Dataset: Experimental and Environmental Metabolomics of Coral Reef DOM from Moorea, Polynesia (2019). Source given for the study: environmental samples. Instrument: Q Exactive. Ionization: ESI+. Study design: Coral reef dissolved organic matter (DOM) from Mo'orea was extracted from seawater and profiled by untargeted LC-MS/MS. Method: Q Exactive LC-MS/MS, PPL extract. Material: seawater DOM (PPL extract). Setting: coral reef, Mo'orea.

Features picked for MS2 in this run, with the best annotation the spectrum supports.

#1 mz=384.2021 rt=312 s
367.176=56 "C19H27O7+",367.138=44,349.165=100 "C19H25O6+",
349.128=56,331.191=17,331.154=76 "C19H23O5+",
331.117=24,321.170=22 "C18H25O5+",321.134=30 "C17H21O6+",
313.144=33 "C19H21O4+",303.159=54 "C18H23O4+",303.123=31 "C17H19O5+",
289.144=19 "C17H21O4+",287.164=13 "C18H23O3+",285.149=41 "C18H21O3+",
285.113=12 "C17H17O4+",275.128=14 "C16H19O4+",271.133=14 "C17H19O3+",
267.138=16 "C18H19O2+",257.154=22 "C17H21O2+",257.118=15 "C16H17O3+",
243.138=22 "C16H19O2+",239.144=12 "C17H19O+",229.123=17,
217.123=12 "C14H17O2+",215.107=13,171.117=13 "C13H15+",
109.065=12 "C7H9O+"
Assignment: Ion C19H30NO7+, likely [M+NH4]+ of C19H26O7; structure open.

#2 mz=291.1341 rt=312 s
291.134=100 "C15H19N2O4+ (precursor)",274.108=14 "C15H16NO4+",273.151=5,
273.124=23 "C15H17N2O3+",261.124=4 "C14H17N2O3+",256.098=4 "C15H14NO3+",
255.113=6 "C15H15N2O2+",246.113=12 "C14H16NO3+",245.154=4,
245.130=23,244.121=4 "C14H16N2O2+•",243.113=10 "C14H15N2O2+",
243.044=19,242.105=6 "C14H14N2O2+•",228.102=26 "C14H14NO2+",
227.144=4,218.118=3 "C13H16NO2+",200.107=4 "C13H14NO+",
185.132=4 "C14H17+",157.101=4 "C12H13+",154.050=11 "C7H8NO3+",
145.101=4,140.071=6 "C7H10NO2+",140.017=5,
138.091=8 "C8H12NO+",130.050=12 "C5H8NO3+",124.076=11 "C7H10NO+",
112.039=5 "C5H6NO2+"
Assignment: The ion is C15H19N2O4+.

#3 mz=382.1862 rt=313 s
382.188=29 "C19H28NO7+ (precursor)",365.197=12,365.160=84 "C19H25O7+",
365.123=14,364.178=11,347.186=26,
347.150=100 "C19H23O6+",347.113=15,329.176=25,
329.139=49 "C19H21O5+",319.155=33 "C18H23O5+",311.165=11,
311.128=16 "C19H19O4+",305.139=12 "C17H21O5+",301.179=11,
301.144=49 "C18H21O4+",287.128=12 "C17H19O4+",285.149=11 "C18H21O3+",
283.169=11,283.133=27 "C18H19O3+",273.149=17 "C17H21O3+",
259.133=13 "C16H19O3+",257.154=14 "C17H21O2+",255.138=21 "C17H19O2+",
241.123=14 "C16H17O2+",231.138=17 "C15H19O2+",171.117=13 "C13H15+",
133.101=11
Assignment: The ion is C19H28NO7+.

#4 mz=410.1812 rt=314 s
410.181=30 "C20H28NO8+ (precursor)",393.194=27,393.155=88 "C20H25O8+",
392.166=12,375.182=53,375.144=100 "C20H23O7+",
357.171=43,357.133=37 "C20H21O6+",347.149=40 "C19H23O6+",
339.160=20,333.134=13 "C18H21O6+",331.155=14 "C19H23O5+",
329.175=33,329.138=46 "C19H21O5+",315.160=13 "C19H23O4+",
315.123=13 "C18H19O5+",311.165=27,311.128=24 "C19H19O4+",
301.144=23 "C18H21O4+",285.149=15 "C18H21O3+",283.170=13 "C19H23O2+",
283.133=18 "C18H19O3+",269.153=13,255.138=16 "C17H19O2+",
241.123=15 "C16H17O2+",166.948=36,164.951=21,
109.065=17 "C7H9O+"
Assignment: Ion C20H28NO8+, likely [M+NH4]+ of C20H24O8; structure open.

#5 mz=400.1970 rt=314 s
383.171=41 "C19H27O8+",365.198=24,365.160=100 "C19H25O7+",
365.122=19,347.187=37,347.150=72 "C19H23O6+",
337.165=28 "C18H25O6+",337.129=14 "C17H21O7+",329.176=23,
329.139=33 "C19H21O5+",319.155=50 "C18H23O5+",319.118=14 "C17H19O6+",
305.139=23 "C17H21O5+",301.180=16,301.144=41 "C18H21O4+",
291.160=13 "C17H23O4+",287.129=14 "C17H19O4+",283.134=19 "C18H19O3+",
273.149=19 "C17H21O3+",259.133=19 "C16H19O3+",255.138=17 "C17H19O2+",
245.118=14,217.123=14 "C14H17O2+",187.112=14 "C13H15O+",
171.117=13 "C13H15+",107.086=13 "C8H11+",95.049=13 "C6H7O+",
89.060=14 "C4H9O2+"
Assignment: Ion C19H30NO8+, likely [M+NH4]+ of C19H26O8; structure open.

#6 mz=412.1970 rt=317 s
412.194=14 "C20H30NO8+ (precursor)",395.171=59 "C20H27O8+",395.133=12,
377.198=16,377.160=100 "C20H25O7+",377.122=13,
359.187=24,359.149=61 "C20H23O6+",349.165=31 "C19H25O6+",
349.128=12 "C18H21O7+",341.176=15,341.139=27 "C20H21O5+",
335.150=13 "C18H23O6+",331.155=54 "C19H23O5+",317.139=17 "C18H21O5+",
313.180=14,313.144=36 "C19H21O4+",303.159=16 "C18H23O4+",
299.128=11 "C18H19O4+",295.133=14 "C19H19O3+",289.144=13 "C17H21O4+",
285.149=24 "C18H21O3+",271.133=16 "C17H19O3+",269.154=12 "C18H21O2+",
267.138=15 "C18H19O2+",243.139=15 "C16H19O2+",229.123=12 "C15H17O2+",
114.091=14
Assignment: Ion C20H30NO8+, likely [M+NH4]+ of C20H26O8; structure open.

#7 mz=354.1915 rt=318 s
354.194=29 "C18H28NO6+ (precursor)",337.165=85 "C18H25O6+",337.128=37,
336.182=13,336.147=11,319.154=100 "C18H23O5+",
319.118=30,301.180=16,301.144=56 "C18H21O4+",
291.160=28 "C17H23O4+",291.123=21 "C16H19O5+",283.133=15 "C18H19O3+",
277.144=11 "C16H21O4+",273.149=43 "C17H21O3+",273.113=14 "C16H17O4+",
259.133=24 "C16H19O3+",257.154=10 "C17H21O2+",255.138=26 "C17H19O2+",
245.154=14 "C16H21O2+",241.123=13 "C16H17O2+",231.138=17 "C15H19O2+",
227.144=13 "C16H19O+",217.123=11 "C14H17O2+",213.128=14 "C15H17O+",
185.133=13 "C14H17+",171.117=13 "C13H15+",159.117=11 "C12H15+",
157.101=12 "C12H13+"
Assignment: The ion is C18H28NO6+.

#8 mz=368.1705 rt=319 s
368.169=28 "C18H26NO7+ (precursor)",351.183=47,351.145=100 "C18H23O7+",
350.163=17,333.171=80,333.134=82 "C18H21O6+",
315.160=58,315.124=38 "C18H19O5+",305.176=18,
305.140=44,297.150=22,287.165=33,
287.129=43 "C17H19O4+",273.150=13,269.155=26,
269.119=17,259.134=23 "C16H19O3+",245.155=12 "C16H21O2+",
245.117=13 "C15H17O3+",243.139=17 "C16H19O2+",241.123=17 "C16H17O2+",
231.138=12 "C15H19O2+",227.143=13 "C16H19O+",227.107=12 "C15H15O2+",
213.127=14 "C15H17O+",171.117=14 "C13H15+",159.117=15 "C12H15+",
157.101=13 "C12H13+"
Assignment: Ion C18H26NO7+, likely [M+NH4]+ of C18H22O7; structure open.

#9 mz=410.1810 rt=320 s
410.181=16 "C20H28NO8+ (precursor)",393.193=27,393.155=100 "C20H25O8+",
392.166=13,375.182=52,375.144=86 "C20H23O7+",
357.171=45,357.133=36 "C20H21O6+",347.150=66 "C19H23O6+",
339.160=19,339.123=12 "C20H19O5+",329.175=28,
329.139=43 "C19H21O5+",315.160=11 "C19H23O4+",311.165=24,
311.128=22 "C19H19O4+",301.144=22 "C18H21O4+",285.149=13 "C18H21O3+",
283.169=14 "C19H23O2+",283.133=22 "C18H19O3+",269.154=15 "C18H21O2+",
269.118=12 "C17H17O3+",255.138=13 "C17H19O2+",241.123=11 "C16H17O2+",
239.144=12 "C17H19O+",171.117=11 "C13H15+",157.101=11 "C12H13+",
109.065=12 "C7H9O+"
Assignment: Ion C20H28NO8+, likely [M+NH4]+ of C20H24O8; structure open.

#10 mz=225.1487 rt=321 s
225.148=53 "C13H21O3+ (precursor)",208.163=16,207.138=94 "C13H19O2+",
189.127=20 "C13H17O+",183.138=38 "C11H19O2+",179.107=14 "C11H15O2+",
167.107=44 "C10H15O2+",165.128=20 "C11H17O+",161.133=12 "C12H17+",
151.076=14 "C9H11O2+",149.096=34 "C10H13O+",147.117=19 "C11H15+",
137.096=14 "C9H13O+",125.096=17 "C8H13O+",124.076=12,
123.117=47 "C9H15+",123.081=43 "C8H11O+",121.101=29,
119.086=14 "C9H11+",109.101=34 "C8H13+",109.065=39 "C7H9O+",
107.086=43 "C8H11+",99.044=100 "C5H7O2+",95.086=15 "C7H11+",
90.063=14,89.060=27,85.029=54 "C4H5O2+",
83.086=12 "C6H11+"
Assignment: The ion is C13H21O3+.

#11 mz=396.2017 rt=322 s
396.204=19 "C20H30NO7+ (precursor)",387.797=21,379.177=48,
379.138=29,361.166=64 "C20H25O6+",361.128=27,
343.191=8,343.155=41 "C20H23O5+",343.118=10,
333.171=18 "C19H25O5+",333.134=17 "C18H21O6+",325.144=13 "C20H21O4+",
319.153=8,315.160=36 "C19H23O4+",315.123=12 "C18H19O5+",
301.144=12 "C18H21O4+",299.165=8 "C19H23O3+",297.149=19 "C19H21O3+",
287.165=8 "C18H23O3+",283.133=8 "C18H19O3+",269.154=16 "C18H21O2+",
255.138=14 "C17H19O2+",228.160=11 "C12H22NO3+",226.191=8,
209.165=15,171.117=8 "C13H15+",114.091=100,
96.081=11
Assignment: The ion is C20H30NO7+.

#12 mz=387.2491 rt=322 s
387.249=11 "C19H35N2O6+ (precursor)",369.239=21 "C19H33N2O5+",355.223=7 "C18H31N2O5+",
337.213=27 "C18H29N2O4+",259.202=4,245.186=3,
242.176=15 "C13H24NO3+",228.160=17 "C12H22NO3+",227.176=7 "C12H23N2O2+",
210.149=100 "C12H20NO2+",209.165=3,192.138=2,
182.154=28 "C11H20NO+",147.117=3,140.071=5 "C7H10NO2+",
128.071=11 "C6H10NO2+",112.076=3,111.044=10 "C6H7O2+",
100.112=21 "C6H14N+",100.076=3,83.086=3
Assignment: Ion C19H35N2O6+, likely [M+H]+ of C19H34N2O6; structure open.
